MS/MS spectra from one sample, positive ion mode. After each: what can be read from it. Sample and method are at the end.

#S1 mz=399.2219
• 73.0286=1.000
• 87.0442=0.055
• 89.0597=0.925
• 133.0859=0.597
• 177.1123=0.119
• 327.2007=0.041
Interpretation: Likely formula C17H34O10 ([M+H]+, ion C17H35O10+). tR 0.6 min.
Structure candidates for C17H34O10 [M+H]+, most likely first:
O=COCCOCCOCCOCCOCCOCCOCCOCCO (in silico), p=0.17
O=C(O)CCOCCOCCOCCOCCOCCOCCOCCO, p=0.15
something else, p=0.68
Annotated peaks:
73.0286 C3H5O2+
87.0442 C4H7O2+
89.0597 C4H9O2+
133.0859 C6H13O3+
177.1123 C8H17O4+
327.2007 C14H31O8+ (loss of C3H4O2)

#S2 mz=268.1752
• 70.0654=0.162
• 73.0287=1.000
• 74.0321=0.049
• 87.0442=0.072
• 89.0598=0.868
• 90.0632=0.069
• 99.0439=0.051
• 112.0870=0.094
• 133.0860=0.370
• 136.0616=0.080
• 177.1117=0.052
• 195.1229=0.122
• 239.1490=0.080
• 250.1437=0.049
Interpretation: Likely formula C11H22O6 ([M+NH4]+, ion C11H26NO6+). tR 0.7 min.
Structure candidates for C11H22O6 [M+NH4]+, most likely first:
CCOCCOCCOCCOCCOC=O (in silico), p=0.10
3-[2-[2-[2-(2-hydroxyethoxy)ethoxy]ethoxy]ethoxy]propanal, O=CCCOCCOCCOCCOCCO, p=0.09
2-[2-[2-[2-(oxiran-2-ylmethoxy)ethoxy]ethoxy]ethoxy]ethanol, OCCOCCOCCOCCOCC1CO1, p=0.04
something else, p=0.77
Annotated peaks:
73.0287 C3H5O2+ (loss of C8H21NO4)
87.0442 C4H7O2+ (loss of C7H19NO4)
89.0598 C4H9O2+ (loss of C7H17NO4)
99.0439 C5H7O2+ (loss of C6H19NO4)
133.0860 C6H13O3+ (loss of C5H13NO3)
177.1117 C8H17O4+ (loss of C3H9NO2)
195.1229 C8H19O5+ (loss of C3H7NO)
239.1490 C10H23O6+ (loss of CH3N)

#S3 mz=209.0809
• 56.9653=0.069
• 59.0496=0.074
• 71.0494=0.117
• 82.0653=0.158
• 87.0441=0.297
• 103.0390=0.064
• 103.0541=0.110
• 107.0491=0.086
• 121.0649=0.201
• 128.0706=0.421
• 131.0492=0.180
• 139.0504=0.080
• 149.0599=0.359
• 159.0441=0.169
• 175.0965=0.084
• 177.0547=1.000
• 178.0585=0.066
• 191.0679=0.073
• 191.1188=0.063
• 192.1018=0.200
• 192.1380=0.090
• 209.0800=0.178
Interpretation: Likely formula C11H12O4 ([M+H]+, ion C11H13O4+). tR 0.4 min.
Annotated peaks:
59.0496 C3H7O+ (loss of C8H6O3)
71.0494 C4H7O+ (loss of C7H6O3)
87.0441 C4H7O2+ (loss of C7H6O2)
103.0390 C4H7O3+ (loss of C7H6O)
103.0541 C8H7+ (loss of C3H6O4)
107.0491 C7H7O+ (loss of C4H6O3)
121.0649 C8H9O+ (loss of C3H4O3)
131.0492 C9H7O+ (loss of C2H6O3)
149.0599 C9H9O2+ (loss of C2H4O2)
159.0441 C10H7O2+ (loss of CH6O2)
177.0547 C10H9O3+ (loss of CH4O)
209.0800 precursor

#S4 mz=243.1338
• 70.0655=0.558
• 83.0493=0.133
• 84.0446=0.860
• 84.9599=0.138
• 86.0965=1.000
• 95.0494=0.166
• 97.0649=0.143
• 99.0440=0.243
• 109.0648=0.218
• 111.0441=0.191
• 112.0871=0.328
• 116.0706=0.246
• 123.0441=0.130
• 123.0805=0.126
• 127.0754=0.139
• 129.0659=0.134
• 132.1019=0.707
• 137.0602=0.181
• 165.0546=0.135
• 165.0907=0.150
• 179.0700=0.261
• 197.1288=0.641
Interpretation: The ion is C11H19N2O4+. tR 0.6 min.
Annotated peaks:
70.0655 C4H8N+ (loss of C7H11NO4)
83.0493 C5H7O+ (loss of C6H12N2O3)
84.0446 C4H6NO+ (loss of C7H13NO3)
86.0965 C5H12N+ (loss of C6H7NO4)
95.0494 C6H7O+ (loss of C5H12N2O3)
97.0649 C6H9O+ (loss of C5H10N2O3)
99.0440 C5H7O2+ (loss of C6H12N2O2)
109.0648 C7H9O+ (loss of C4H10N2O3)
111.0441 C6H7O2+ (loss of C5H12N2O2)
116.0706 C5H10NO2+ (loss of C6H9NO2)
123.0441 C7H7O2+ (loss of C4H12N2O2)
123.0805 C8H11O+ (loss of C3H8N2O3)
127.0754 C7H11O2+ (loss of C4H8N2O2)
129.0659 C5H9N2O2+ (loss of C6H10O2)
132.1019 C6H14NO2+ (loss of C5H5NO2)
137.0602 C8H9O2+ (loss of C3H10N2O2)
165.0546 C9H9O3+ (loss of C2H10N2O)
165.0907 C10H13O2+ (loss of CH6N2O2)
179.0700 C10H11O3+ (loss of CH8N2O)
197.1288 C10H17N2O2+ (loss of CH2O2)

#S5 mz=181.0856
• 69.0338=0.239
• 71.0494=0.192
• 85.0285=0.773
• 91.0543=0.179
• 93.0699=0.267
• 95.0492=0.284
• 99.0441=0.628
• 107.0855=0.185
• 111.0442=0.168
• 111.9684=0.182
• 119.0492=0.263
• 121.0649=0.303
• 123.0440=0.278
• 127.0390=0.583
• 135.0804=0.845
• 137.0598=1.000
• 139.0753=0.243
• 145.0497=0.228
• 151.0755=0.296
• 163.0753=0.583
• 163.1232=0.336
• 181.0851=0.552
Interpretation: Precursor ion composition C10H13O3+; no structure assigned. tR 0.6 min.
Annotated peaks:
69.0338 C4H5O+ (loss of C6H8O2)
71.0494 C4H7O+ (loss of C6H6O2)
85.0285 C4H5O2+ (loss of C6H8O)
91.0543 C7H7+ (loss of C3H6O3)
93.0699 C7H9+ (loss of C3H4O3)
95.0492 C6H7O+ (loss of C4H6O2)
99.0441 C5H7O2+ (loss of C5H6O)
107.0855 C8H11+ (loss of C2H2O3)
111.0442 C6H7O2+ (loss of C4H6O)
119.0492 C8H7O+ (loss of C2H6O2)
121.0649 C8H9O+ (loss of C2H4O2)
123.0440 C7H7O2+ (loss of C3H6O)
127.0390 C6H7O3+ (loss of C4H6)
135.0804 C9H11O+ (loss of CH2O2)
137.0598 C8H9O2+ (loss of C2H4O)
139.0753 C8H11O2+ (loss of C2H2O)
151.0755 C9H11O2+ (loss of CH2O)
163.0753 C10H11O2+ (loss of H2O)
181.0851 precursor

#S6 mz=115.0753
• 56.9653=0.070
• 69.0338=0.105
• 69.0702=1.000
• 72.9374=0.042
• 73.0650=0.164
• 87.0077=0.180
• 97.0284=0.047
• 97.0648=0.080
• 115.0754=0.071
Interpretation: Likely formula C6H10O2 ([M+H]+, ion C6H11O2+). Likely class: Lactones. tR 0.7 min.
Annotated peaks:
69.0338 C4H5O+ (loss of C2H6O)
69.0702 C5H9+ (loss of CH2O2)
73.0650 C4H9O+ (loss of C2H2O)
97.0648 C6H9O+ (loss of H2O)
115.0754 precursor

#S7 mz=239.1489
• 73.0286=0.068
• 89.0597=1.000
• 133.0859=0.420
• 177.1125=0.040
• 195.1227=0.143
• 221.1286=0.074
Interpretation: The ion is C10H23O6+. Likely class: Organooxygen compounds. May be an in-source fragment. tR 0.5 min.
Annotated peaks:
73.0286 C3H5O2+ (loss of C7H18O4)
89.0597 C4H9O2+ (loss of C6H14O4)
133.0859 C6H13O3+ (loss of C4H10O3)
177.1125 C8H17O4+ (loss of C2H6O2)
195.1227 C8H19O5+ (loss of C2H4O)

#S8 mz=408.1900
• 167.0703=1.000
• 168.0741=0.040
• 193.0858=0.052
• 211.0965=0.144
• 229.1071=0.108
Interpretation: Not annotated. tR 0.8 min.

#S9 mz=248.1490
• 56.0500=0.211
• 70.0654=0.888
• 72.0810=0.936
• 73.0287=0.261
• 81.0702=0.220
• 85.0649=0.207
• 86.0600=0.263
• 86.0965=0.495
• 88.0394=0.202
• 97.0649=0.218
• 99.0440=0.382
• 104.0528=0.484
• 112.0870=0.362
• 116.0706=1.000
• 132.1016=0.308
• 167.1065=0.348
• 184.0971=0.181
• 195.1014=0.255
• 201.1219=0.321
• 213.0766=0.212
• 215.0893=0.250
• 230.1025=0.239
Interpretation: The ion is C11H22NO5+. Likely class: Carboxylic acids and derivatives. tR 0.5 min.
Annotated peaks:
56.0500 C3H6N+ (loss of C8H16O5)
70.0654 C4H8N+ (loss of C7H14O5)
72.0810 C4H10N+ (loss of C7H12O5)
73.0287 C3H5O2+ (loss of C8H17NO3)
81.0702 C6H9+ (loss of C5H13NO5)
85.0649 C5H9O+ (loss of C6H13NO4)
86.0600 C4H8NO+ (loss of C7H14O4)
86.0965 C5H12N+ (loss of C6H10O5)
88.0394 C3H6NO2+ (loss of C8H16O3)
97.0649 C6H9O+ (loss of C5H13NO4)
99.0440 C5H7O2+ (loss of C6H15NO3)
116.0706 C5H10NO2+ (loss of C6H12O3)
132.1016 C6H14NO2+ (loss of C5H8O3)
167.1065 C10H15O2+ (loss of CH7NO3)
184.0971 C9H14NO3+ (loss of C2H8O2)
195.1014 C11H15O3+ (loss of 2 H2O + NH3)

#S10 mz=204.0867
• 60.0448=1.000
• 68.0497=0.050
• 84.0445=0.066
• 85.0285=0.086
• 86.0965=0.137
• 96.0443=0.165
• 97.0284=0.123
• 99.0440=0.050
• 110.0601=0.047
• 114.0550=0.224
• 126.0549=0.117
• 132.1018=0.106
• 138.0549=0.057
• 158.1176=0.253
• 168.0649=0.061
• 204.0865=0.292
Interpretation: The ion is C8H14NO5+. tR 0.5 min.
Annotated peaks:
60.0448 C2H6NO+ (loss of C6H8O4)
68.0497 C4H6N+ (loss of C4H8O5)
84.0445 C4H6NO+ (loss of C4H8O4)
85.0285 C4H5O2+ (loss of C4H9NO3)
86.0965 C5H12N+ (loss of C3H2O5)
96.0443 C5H6NO+ (loss of C3H8O4)
97.0284 C5H5O2+ (loss of C3H9NO3)
99.0440 C5H7O2+ (loss of C3H7NO3)
110.0601 C6H8NO+ (loss of C2H6O4)
114.0550 C5H8NO2+ (loss of C3H6O3)
126.0549 C6H8NO2+ (loss of C2H6O3)
132.1018 C6H14NO2+ (loss of C2O3)
138.0549 C7H8NO2+ (loss of CH6O3)
168.0649 C8H10NO3+ (loss of 2 H2O)
204.0865 precursor

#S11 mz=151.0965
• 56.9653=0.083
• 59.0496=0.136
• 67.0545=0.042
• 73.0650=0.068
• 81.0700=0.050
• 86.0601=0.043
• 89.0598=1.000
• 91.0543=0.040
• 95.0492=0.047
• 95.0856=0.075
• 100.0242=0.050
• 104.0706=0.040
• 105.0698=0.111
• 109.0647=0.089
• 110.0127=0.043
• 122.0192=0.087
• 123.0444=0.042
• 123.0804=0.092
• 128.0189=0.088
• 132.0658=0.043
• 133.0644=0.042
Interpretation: Likely formula C6H14O4 ([M+H]+, ion C6H15O4+). tR 0.7 min.
Structure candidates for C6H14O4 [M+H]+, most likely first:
Triethylene glycol, OCCOCCOCCO, p=0.47
something else, p=0.53
Annotated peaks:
59.0496 C3H7O+ (loss of C3H8O3)
67.0545 C5H7+ (loss of CH8O4)
73.0650 C4H9O+ (loss of C2H6O3)
89.0598 C4H9O2+ (loss of C2H6O2)

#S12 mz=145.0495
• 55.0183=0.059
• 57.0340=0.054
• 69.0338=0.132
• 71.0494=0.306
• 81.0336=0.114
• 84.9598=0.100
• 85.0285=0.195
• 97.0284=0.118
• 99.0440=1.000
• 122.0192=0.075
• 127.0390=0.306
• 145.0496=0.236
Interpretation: Level 3: related to the [M+H-H2O]+ ion of Monomethyl glutaric acid, COC(=O)CCCC(=O)O, with +O (+15.9949 Da). That gives C6H9O4+. Probably an extra oxygen (hydroxylated or oxidized form); the site is not known. The link is tentative. tR 0.5 min.
Annotated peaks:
55.0183 C3H3O+ (loss of C3H6O3)
57.0340 C3H5O+ (loss of C3H4O3)
69.0338 C4H5O+ (loss of C2H4O3)
71.0494 C4H7O+ (loss of C2H2O3)
81.0336 C5H5O+ (loss of CH2O2 + H2O)
85.0285 C4H5O2+ (loss of C2H4O2)
97.0284 C5H5O2+ (loss of CH4O2)
99.0440 C5H7O2+ (loss of CH2O2)
127.0390 C6H7O3+ (loss of H2O)
145.0496 precursor

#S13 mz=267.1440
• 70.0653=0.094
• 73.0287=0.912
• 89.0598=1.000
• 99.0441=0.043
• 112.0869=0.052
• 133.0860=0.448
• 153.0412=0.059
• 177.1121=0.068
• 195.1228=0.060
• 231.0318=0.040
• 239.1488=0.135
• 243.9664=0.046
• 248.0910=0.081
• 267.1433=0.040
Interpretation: Likely formula C11H22O7 ([M+H]+, ion C11H23O7+). Likely class: Carboxylic acids and derivatives. tR 0.7 min.
Structure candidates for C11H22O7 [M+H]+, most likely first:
O=COCCOCCOCCOCCOCCO (in silico), p=0.22
something else, p=0.78
Annotated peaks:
73.0287 C3H5O2+ (loss of C8H18O5)
89.0598 C4H9O2+ (loss of C7H14O5)
99.0441 C5H7O2+ (loss of C6H16O5)
133.0860 C6H13O3+ (loss of C5H10O4)
177.1121 C8H17O4+ (loss of C3H6O3)
195.1228 C8H19O5+ (loss of C3H4O2)
239.1488 C10H23O6+ (loss of CO)
267.1433 precursor

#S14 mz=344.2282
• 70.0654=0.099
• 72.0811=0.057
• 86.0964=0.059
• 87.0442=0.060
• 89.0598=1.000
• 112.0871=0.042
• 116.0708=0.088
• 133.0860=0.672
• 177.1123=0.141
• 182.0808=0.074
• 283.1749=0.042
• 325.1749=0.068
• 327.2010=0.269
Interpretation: heptaethylene glycol, OCCOCCOCCOCCOCCOCCOCCO; C14H30O8, [M+NH4]+. No standard was run. Likely class: Organooxygen compounds. tR 0.5 min.
Structure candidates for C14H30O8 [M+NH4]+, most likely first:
heptaethylene glycol, OCCOCCOCCOCCOCCOCCOCCO, p=0.93
something else, p=0.07
Annotated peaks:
87.0442 C4H7O2+
89.0598 C4H9O2+ (piece *CCOCCO)
133.0860 C6H13O3+ (piece *CCOCCOCCO)
177.1123 C8H17O4+ (piece *CCOCCOCCOCCO)
182.0808 C9H12NO3+ (loss of C5H22O5)
283.1749 C12H27O7+ (piece *OCCOCCOCCOCCOCCOCCO)
327.2010 C14H31O8+ (loss of NH3)

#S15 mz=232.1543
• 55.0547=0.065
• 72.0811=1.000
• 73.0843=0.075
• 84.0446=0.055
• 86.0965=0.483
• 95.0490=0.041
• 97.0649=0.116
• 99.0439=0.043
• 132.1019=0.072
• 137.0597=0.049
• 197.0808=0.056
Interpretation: The ion is C11H22NO4+. Likely class: Carboxylic acids and derivatives. tR 0.8 min.
Annotated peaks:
55.0547 C4H7+ (loss of C7H15NO4)
72.0811 C4H10N+ (loss of C7H12O4)
84.0446 C4H6NO+ (loss of C7H16O3)
86.0965 C5H12N+ (loss of C6H10O4)
95.0490 C6H7O+ (loss of C5H15NO3)
97.0649 C6H9O+ (loss of C5H13NO3)
99.0439 C5H7O2+ (loss of C6H15NO2)
132.1019 C6H14NO2+ (loss of C5H8O2)
137.0597 C8H9O2+ (loss of C3H13NO2)

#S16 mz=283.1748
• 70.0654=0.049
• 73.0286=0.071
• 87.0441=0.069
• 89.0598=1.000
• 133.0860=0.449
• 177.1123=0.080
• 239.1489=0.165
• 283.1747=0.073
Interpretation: [M+H]+ of Hexaethylene glycol (C12H26O7); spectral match. OCCOCCOCCOCCOCCOCCO. Belongs to Organic oxygen compounds > Organooxygen compounds. tR 0.7 min.
Annotated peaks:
87.0441 C4H7O2+ (loss of C8H20O5)
89.0598 C4H9O2+ (piece *CCOCCO)
133.0860 C6H13O3+ (piece *CCOCCOCCO)
177.1123 C8H17O4+ (piece *CCOCCOCCOCCO)
239.1489 C10H23O6+ (loss of C2H4O)
283.1747 precursor

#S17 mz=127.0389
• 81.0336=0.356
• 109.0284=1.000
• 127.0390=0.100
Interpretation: The ion is C6H7O3+. tR 0.8 min.
Annotated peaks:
81.0336 C5H5O+ (loss of CH2O2)
109.0284 C6H5O2+ (loss of H2O)
127.0390 precursor

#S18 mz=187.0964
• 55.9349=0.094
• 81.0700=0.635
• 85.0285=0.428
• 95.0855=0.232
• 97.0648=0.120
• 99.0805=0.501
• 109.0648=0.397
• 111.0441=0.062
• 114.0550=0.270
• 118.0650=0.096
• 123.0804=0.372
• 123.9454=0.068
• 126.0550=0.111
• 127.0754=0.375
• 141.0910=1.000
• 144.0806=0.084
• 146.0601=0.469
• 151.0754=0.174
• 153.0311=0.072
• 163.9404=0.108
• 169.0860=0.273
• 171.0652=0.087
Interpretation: Likely formula C9H14O4 ([M+H]+, ion C9H15O4+). tR 0.8 min.
Annotated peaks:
81.0700 C6H9+ (loss of C3H6O4)
85.0285 C4H5O2+ (loss of C5H10O2)
95.0855 C7H11+ (loss of C2H4O4)
97.0648 C6H9O+ (loss of C3H6O3)
99.0805 C6H11O+ (loss of C3H4O3)
109.0648 C7H9O+ (loss of C2H6O3)
111.0441 C6H7O2+ (loss of C3H8O2)
123.0804 C8H11O+ (loss of CH2O2 + H2O)
127.0754 C7H11O2+ (loss of C2H4O2)
141.0910 C8H13O2+ (loss of CH2O2)
151.0754 C9H11O2+ (loss of 2 H2O)
169.0860 C9H13O3+ (loss of H2O)
171.0652 C8H11O4+ (loss of CH4)

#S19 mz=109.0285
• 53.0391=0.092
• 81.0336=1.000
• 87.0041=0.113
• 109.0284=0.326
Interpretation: The ion is C6H5O2+. tR 0.7 min.
Structure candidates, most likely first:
1,4-benzoquinone, O=C1C=CC(=O)C=C1 as [M+H]+, p=0.27
5-Hydroxymethyl-2-furancarboxaldehyde, O=Cc1ccc(CO)o1 as [M+H-H2O]+, p=0.10
1,2-Benzoquinone, O=C1C=CC=CC1=O as [M+H]+, p=0.06
something else, p=0.57
Annotated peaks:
53.0391 C4H5+ (loss of C2O2)
81.0336 C5H5O+ (loss of CO)
109.0284 precursor

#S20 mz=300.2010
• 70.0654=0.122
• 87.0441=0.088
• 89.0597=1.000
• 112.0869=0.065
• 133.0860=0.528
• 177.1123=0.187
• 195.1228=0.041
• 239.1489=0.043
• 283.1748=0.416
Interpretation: Hexaethylene glycol, OCCOCCOCCOCCOCCOCCO; C12H26O7, [M+NH4]+. No standard was run. Likely class: Organooxygen compounds. tR 0.8 min.
Structure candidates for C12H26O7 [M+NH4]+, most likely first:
Hexaethylene glycol, OCCOCCOCCOCCOCCOCCO, p=0.93
something else, p=0.07
Annotated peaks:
87.0441 C4H7O2+
89.0597 C4H9O2+ (piece *CCOCCO)
133.0860 C6H13O3+ (piece *CCOCCOCCO)
195.1228 C8H19O5+ (piece *OCCOCCOCCOCCO)
239.1489 C10H23O6+ (piece *OCCOCCOCCOCCOCCO)
283.1748 C12H27O7+ (loss of NH3)

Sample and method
Source given for the study: environmental samples
MS platform: Q Exactive
Preparation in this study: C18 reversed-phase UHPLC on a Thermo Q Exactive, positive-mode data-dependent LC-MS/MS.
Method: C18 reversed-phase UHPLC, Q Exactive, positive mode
Study: EMP 500 Metabolomics
